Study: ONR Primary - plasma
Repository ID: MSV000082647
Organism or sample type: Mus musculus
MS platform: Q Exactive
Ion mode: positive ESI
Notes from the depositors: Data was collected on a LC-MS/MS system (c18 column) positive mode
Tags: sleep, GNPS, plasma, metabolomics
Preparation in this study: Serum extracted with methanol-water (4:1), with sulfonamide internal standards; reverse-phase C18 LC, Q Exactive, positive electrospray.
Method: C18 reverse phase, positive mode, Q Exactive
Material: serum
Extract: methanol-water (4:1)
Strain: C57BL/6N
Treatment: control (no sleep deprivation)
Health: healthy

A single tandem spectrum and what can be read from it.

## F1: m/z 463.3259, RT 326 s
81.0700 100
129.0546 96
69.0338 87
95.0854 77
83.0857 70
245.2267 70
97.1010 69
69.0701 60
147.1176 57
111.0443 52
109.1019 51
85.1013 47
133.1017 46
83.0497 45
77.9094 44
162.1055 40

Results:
F1 (463.3259): Ion formula C24H47O8+; adduct and structure open.
Peaks:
69.0338: C4H5O+
69.0701: C5H9+
81.0700: C6H9+
83.0497: C5H7O+
83.0857: C6H11+
85.1013: C6H13+
95.0854: C7H11+
97.1010: C7H13+
109.1019: C8H13+
111.0443: C6H7O2+
129.0546: C6H9O3+
133.1017: C10H13+
147.1176: C11H15+
245.2267: C18H29+
